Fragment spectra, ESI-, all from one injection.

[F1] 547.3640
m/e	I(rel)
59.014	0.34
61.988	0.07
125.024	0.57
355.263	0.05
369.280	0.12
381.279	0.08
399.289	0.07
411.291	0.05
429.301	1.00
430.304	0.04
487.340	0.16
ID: Ion formula C32H51O7-; adduct and structure open. Energy setting: 27.5.
Assigned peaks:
  429.301 = C27H41O4-
  411.291 = C27H39O3-
  125.024 = C6H5O3-
  59.014 = C2H3O2-

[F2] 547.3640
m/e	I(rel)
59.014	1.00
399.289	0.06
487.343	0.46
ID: Ion formula C32H51O7-; adduct and structure open. Energy setting: 27.5.
Assigned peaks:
  487.343 = C30H47O5-
  59.014 = C2H3O2-

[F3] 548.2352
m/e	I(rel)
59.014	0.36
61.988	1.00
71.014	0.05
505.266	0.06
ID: Tentative composition C24H38NO13-. Energy setting: 27.5.
Assigned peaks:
  71.014 = C3H3O2-
  59.014 = C2H3O2-

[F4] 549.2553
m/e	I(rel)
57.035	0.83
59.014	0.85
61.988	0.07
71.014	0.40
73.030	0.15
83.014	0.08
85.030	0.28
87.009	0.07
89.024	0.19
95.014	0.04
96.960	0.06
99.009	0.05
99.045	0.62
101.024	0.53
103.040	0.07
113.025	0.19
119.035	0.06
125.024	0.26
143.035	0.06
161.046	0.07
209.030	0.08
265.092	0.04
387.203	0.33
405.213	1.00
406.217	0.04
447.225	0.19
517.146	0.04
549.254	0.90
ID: Ion formula C25H41O13-; adduct and structure open. Energy setting: 27.5.
Assigned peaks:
  549.254 = precursor
  447.225 = C21H35O10-
  405.213 = C19H33O9-
  387.203 = C19H31O8-
  161.046 = C6H9O5-
  143.035 = C6H7O4-
  125.024 = C6H5O3-
  119.035 = C4H7O4-
  113.025 = C5H5O3-
  103.040 = C4H7O3-
  101.024 = C4H5O3-
  99.045 = C5H7O2-
  99.009 = C4H3O3-
  95.014 = C5H3O2-
  89.024 = C3H5O3-
  87.009 = C3H3O3-
  85.030 = C4H5O2-
  83.014 = C4H3O2-
  73.030 = C3H5O2-
  71.014 = C3H3O2-
  59.014 = C2H3O2-
  57.035 = C3H5O-

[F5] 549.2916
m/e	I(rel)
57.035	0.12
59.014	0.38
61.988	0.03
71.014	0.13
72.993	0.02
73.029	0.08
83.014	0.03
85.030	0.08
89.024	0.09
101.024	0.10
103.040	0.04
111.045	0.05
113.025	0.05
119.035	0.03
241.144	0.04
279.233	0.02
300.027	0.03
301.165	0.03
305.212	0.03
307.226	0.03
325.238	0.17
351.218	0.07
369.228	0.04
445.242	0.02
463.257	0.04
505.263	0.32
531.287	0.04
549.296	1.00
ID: C26H45O12-; most likely C26H46O12 as [M-H]-. No structure assigned. Energy setting: 27.5.
Assigned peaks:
  549.296 = precursor
  463.257 = C22H39O10-
  351.218 = C20H31O5-
  279.233 = C18H31O2-
  119.035 = C4H7O4-
  113.025 = C5H5O3-
  111.045 = C6H7O2-
  103.040 = C4H7O3-
  101.024 = C4H5O3-
  89.024 = C3H5O3-
  85.030 = C4H5O2-
  83.014 = C4H3O2-
  73.029 = C3H5O2-
  72.993 = C2HO3-
  71.014 = C3H3O2-
  59.014 = C2H3O2-
  57.035 = C3H5O-

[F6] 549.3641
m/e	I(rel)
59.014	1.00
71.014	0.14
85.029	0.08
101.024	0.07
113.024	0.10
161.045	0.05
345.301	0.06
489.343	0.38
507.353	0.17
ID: Ion formula C28H53O10-; adduct and structure open. Energy setting: 27.5.
Assigned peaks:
  489.343 = C26H49O8-
  345.301 = C20H41O4-
  161.045 = C6H9O5-
  113.024 = C5H5O3-
  101.024 = C4H5O3-
  85.029 = C4H5O2-
  71.014 = C3H3O2-
  59.014 = C2H3O2-

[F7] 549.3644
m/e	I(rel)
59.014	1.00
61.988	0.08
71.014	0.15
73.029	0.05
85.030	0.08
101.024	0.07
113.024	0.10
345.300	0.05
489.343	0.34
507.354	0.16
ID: Ion formula C28H53O10-; adduct and structure open. Energy setting: 27.5.
Assigned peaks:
  507.354 = C26H51O9-
  113.024 = C5H5O3-
  101.024 = C4H5O3-
  85.030 = C4H5O2-
  73.029 = C3H5O2-
  71.014 = C3H3O2-
  59.014 = C2H3O2-

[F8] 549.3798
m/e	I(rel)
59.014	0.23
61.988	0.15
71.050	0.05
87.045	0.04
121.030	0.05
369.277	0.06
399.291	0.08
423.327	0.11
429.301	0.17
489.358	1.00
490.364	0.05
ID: Ion formula C32H53O7-; adduct and structure open. Class: Steroids and steroid derivatives. Energy setting: 27.5.
Assigned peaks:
  489.358 = C30H49O5-
  423.327 = C29H43O2-
  399.291 = C26H39O3-
  121.030 = C7H5O2-
  87.045 = C4H7O2-
  71.050 = C4H7O-
  59.014 = C2H3O2-

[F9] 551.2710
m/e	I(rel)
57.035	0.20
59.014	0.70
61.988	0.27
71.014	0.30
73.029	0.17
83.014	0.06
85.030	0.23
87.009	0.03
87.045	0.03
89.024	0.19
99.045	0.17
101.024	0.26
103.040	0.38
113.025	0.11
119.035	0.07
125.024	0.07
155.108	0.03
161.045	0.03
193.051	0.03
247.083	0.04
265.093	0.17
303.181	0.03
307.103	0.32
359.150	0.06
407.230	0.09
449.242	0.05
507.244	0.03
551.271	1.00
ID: Ion formula C25H43O13-; adduct and structure open. Energy setting: 27.5.
Assigned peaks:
  551.271 = precursor
  507.244 = C23H39O12-
  407.230 = C19H35O9-
  307.103 = C12H19O9-
  303.181 = C15H27O6-
  265.093 = C10H17O8-
  247.083 = C10H15O7-
  193.051 = C10H9O4-
  161.045 = C6H9O5-
  155.108 = C9H15O2-
  125.024 = C6H5O3-
  119.035 = C4H7O4-
  113.025 = C5H5O3-
  103.040 = C4H7O3-
  101.024 = C4H5O3-
  99.045 = C5H7O2-
  89.024 = C3H5O3-
  87.045 = C4H7O2-
  87.009 = C3H3O3-
  85.030 = C4H5O2-
  83.014 = C4H3O2-
  73.029 = C3H5O2-
  71.014 = C3H3O2-
  59.014 = C2H3O2-
  57.035 = C3H5O-

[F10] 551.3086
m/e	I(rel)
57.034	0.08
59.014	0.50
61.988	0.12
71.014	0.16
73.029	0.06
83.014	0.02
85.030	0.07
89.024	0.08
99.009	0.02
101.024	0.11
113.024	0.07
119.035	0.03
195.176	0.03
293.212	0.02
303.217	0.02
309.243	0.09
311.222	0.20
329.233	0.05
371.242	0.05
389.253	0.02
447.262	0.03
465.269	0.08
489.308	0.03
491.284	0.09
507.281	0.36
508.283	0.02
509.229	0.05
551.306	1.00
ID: Ion formula C26H47O12-; adduct and structure open. Class: Fatty Acyls. Energy setting: 27.5.
Assigned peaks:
  551.306 = precursor
  507.281 = C24H43O11-
  489.308 = C25H45O9-
  447.262 = C22H39O9-
  329.233 = C18H33O5-
  309.243 = C19H33O3-
  195.176 = C13H23O-
  119.035 = C4H7O4-
  113.024 = C5H5O3-
  101.024 = C4H5O3-
  99.009 = C4H3O3-
  89.024 = C3H5O3-
  85.030 = C4H5O2-
  83.014 = C4H3O2-
  73.029 = C3H5O2-
  71.014 = C3H3O2-
  59.014 = C2H3O2-
  57.034 = C3H5O-

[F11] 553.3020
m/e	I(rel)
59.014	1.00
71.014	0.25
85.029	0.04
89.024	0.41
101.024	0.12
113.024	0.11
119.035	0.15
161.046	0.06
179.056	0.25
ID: Tentative composition C29H45O10-. Energy setting: 27.5.
Assigned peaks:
  179.056 = C6H11O6-
  161.046 = C6H9O5-
  119.035 = C4H7O4-
  113.024 = C5H5O3-
  101.024 = C4H5O3-
  89.024 = C3H5O3-
  85.029 = C4H5O2-
  71.014 = C3H3O2-
  59.014 = C2H3O2-

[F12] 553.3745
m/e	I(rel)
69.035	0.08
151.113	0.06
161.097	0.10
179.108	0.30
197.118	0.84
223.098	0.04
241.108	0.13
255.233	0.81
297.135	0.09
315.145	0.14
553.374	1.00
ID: Ion formula C31H53O8-; adduct and structure open. Energy setting: 27.5.
Assigned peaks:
  553.374 = precursor
  315.145 = C15H23O7-
  297.135 = C15H21O6-
  255.233 = C16H31O2-
  241.108 = C12H17O5-
  223.098 = C12H15O4-
  197.118 = C11H17O3-
  179.108 = C11H15O2-
  161.097 = C11H13O-
  151.113 = C10H15O-
  69.035 = C4H5O-

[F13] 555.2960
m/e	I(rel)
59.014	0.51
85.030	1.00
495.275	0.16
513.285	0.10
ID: Ion formula C32H43O8-; adduct and structure open. Energy setting: 27.5.
Assigned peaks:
  495.275 = C30H39O6-
  85.030 = C4H5O2-
  59.014 = C2H3O2-

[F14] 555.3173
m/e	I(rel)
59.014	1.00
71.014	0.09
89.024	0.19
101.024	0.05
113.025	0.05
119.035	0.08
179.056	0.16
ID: Precursor ion composition C29H47O10-; no structure assigned. Energy setting: 27.5.
Assigned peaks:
  179.056 = C6H11O6-
  119.035 = C4H7O4-
  113.025 = C5H5O3-
  101.024 = C4H5O3-
  89.024 = C3H5O3-
  71.014 = C3H3O2-
  59.014 = C2H3O2-

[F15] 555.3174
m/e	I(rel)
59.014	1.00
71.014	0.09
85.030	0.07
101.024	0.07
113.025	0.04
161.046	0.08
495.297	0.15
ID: Ion formula C29H47O10-; adduct and structure open. Energy setting: 27.5.
Assigned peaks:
  495.297 = C27H43O8-
  161.046 = C6H9O5-
  113.025 = C5H5O3-
  101.024 = C4H5O3-
  85.030 = C4H5O2-
  71.014 = C3H3O2-
  59.014 = C2H3O2-

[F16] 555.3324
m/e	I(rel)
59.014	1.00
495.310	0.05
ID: Ion formula C33H47O7-; adduct and structure open. Energy setting: 27.5.
Assigned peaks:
  59.014 = C2H3O2-
Structure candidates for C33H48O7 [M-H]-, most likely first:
  globostellatic acid C, COC(C=CC(C)=CC=CC(C)=C1C(=O)CC2C1(C)CCC1C2(C)CCC(OC(C)=O)C1(C)C(=O)O)C(C)(C)O (20%)
  globostellatic acid B, COC(C=CC(C)(C)O)C(C)=CC=CC(C)=C1C(=O)CC2C1(C)CCC1C2(C)CCC(OC(C)=O)C1(C)C(=O)O (14%)
  none of these (66%)

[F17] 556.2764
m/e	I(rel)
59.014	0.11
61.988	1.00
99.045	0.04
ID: Formula only (level 4): ion C27H42NO11-; adduct uncertain. Energy setting: 27.5.
Assigned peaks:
  99.045 = C5H7O2-
  59.014 = C2H3O2-

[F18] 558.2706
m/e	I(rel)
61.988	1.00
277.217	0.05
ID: Unassigned. Energy setting: 27.5.

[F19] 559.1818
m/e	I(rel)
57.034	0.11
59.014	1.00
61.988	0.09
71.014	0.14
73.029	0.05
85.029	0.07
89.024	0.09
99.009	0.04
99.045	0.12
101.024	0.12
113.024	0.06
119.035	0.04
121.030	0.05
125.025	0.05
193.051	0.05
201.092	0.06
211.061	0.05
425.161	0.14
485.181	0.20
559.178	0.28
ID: Tentative composition C28H31O12-. Energy setting: 27.5.
Assigned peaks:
  559.178 = precursor
  485.181 = C26H29O9-
  425.161 = C24H25O7-
  211.061 = C10H11O5-
  201.092 = C13H13O2-
  193.051 = C10H9O4-
  125.025 = C6H5O3-
  121.030 = C7H5O2-
  119.035 = C4H7O4-
  113.024 = C5H5O3-
  101.024 = C4H5O3-
  99.045 = C5H7O2-
  99.009 = C4H3O3-
  89.024 = C3H5O3-
  85.029 = C4H5O2-
  73.029 = C3H5O2-
  71.014 = C3H3O2-
  59.014 = C2H3O2-
  57.034 = C3H5O-

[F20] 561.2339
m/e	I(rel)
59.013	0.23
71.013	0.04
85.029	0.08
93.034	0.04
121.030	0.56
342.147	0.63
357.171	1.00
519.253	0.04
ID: C29H37O11-; most likely C29H38O11 as [M-H]-. No structure assigned. Energy setting: 27.5.
Assigned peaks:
  357.171 = C21H25O5-
  121.030 = C7H5O2-

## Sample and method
Organism listed for the study: Melia azedarach
Mass spectrometer: Q Exactive
Dataset: Reference metabolome of Melia azedarach, several tissues, redundant spectra removed
